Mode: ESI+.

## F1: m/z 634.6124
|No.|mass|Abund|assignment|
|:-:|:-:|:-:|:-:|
|1|250.2533|45|C17H32N+|
|2|262.2530|419|C18H32N+|
|3|280.2639|63|C18H34NO+|
|4|369.3538|113||
|5|586.5889|46||
|6|598.5936|84|C41H76NO+ (loss of 2 H2O)|
|7|616.6017|999|C41H78NO2+ (loss of H2O)|
|8|634.6149|229|precursor|
What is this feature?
Ion C41H80NO3+, likely [M+H]+ of C41H79NO3; structure open. Observed at 8.4 min.

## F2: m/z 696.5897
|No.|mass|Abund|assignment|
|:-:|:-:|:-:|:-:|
|1|293.2139|56||
|2|367.3427|77||
|3|369.3522|999|C27H45+|
|4|661.5524|105|C45H73O3+ (loss of H2O + NH3)|
|5|696.5905|580|precursor|
What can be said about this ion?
Ion C45H78NO4+, likely [M+NH4]+ of C45H74O4; structure open. Class: Steroids and steroid derivatives. Observed at 8.4 min.

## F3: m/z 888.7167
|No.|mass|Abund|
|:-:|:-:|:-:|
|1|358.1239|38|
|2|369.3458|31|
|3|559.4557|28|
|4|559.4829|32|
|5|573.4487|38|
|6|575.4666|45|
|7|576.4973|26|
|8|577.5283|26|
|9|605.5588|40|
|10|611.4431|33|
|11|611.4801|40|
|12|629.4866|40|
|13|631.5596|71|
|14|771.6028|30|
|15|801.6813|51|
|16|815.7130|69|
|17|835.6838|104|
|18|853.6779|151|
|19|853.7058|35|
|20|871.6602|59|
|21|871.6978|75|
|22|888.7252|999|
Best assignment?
Unknown. Observed at 8.2 min.

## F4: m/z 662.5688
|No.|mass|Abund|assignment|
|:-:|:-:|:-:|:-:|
|1|201.1653|34|C15H21+|
|2|203.1783|30|C15H23+|
|3|269.2270|84|C20H29+|
|4|287.2377|135|C20H31O+|
|5|341.3051|677|C21H41O3+|
|6|361.2758|121|C23H37O3+|
|7|369.3501|49|C27H45+|
|8|370.3532|48||
|9|627.5319|703|C41H71O4+ (loss of H2O + NH3)|
|10|645.5438|487|C41H73O5+ (loss of NH3)|
|11|662.5706|999|precursor|
What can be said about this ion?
Head-group and chain ions give diacylglycerol: DG 18:0_20:4, C41H72O5, [M+NH4]+. Observed at 8.2 min.

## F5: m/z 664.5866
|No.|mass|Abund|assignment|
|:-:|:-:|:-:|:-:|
|1|337.2754|53|C21H37O3+|
|2|339.2894|94|C21H39O3+|
|3|367.3164|74||
|4|629.5489|999|C41H73O4+ (loss of H2O + NH3)|
|5|647.5259|43||
|6|647.5631|164|C41H75O5+ (loss of NH3)|
Annotation?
Ion C41H78NO5+, likely [M+NH4]+ of C41H74O5; structure open. Class: Glycerolipids. Observed at 8.3 min.

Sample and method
Source: Rattus norvegicus
This injection: method: reversed phase LC-QTOF; treatment: ad libitum feeding; feeding state: Fed; material: plasma; genotype: high capacity runner; time: 52 weeks of diet
Title: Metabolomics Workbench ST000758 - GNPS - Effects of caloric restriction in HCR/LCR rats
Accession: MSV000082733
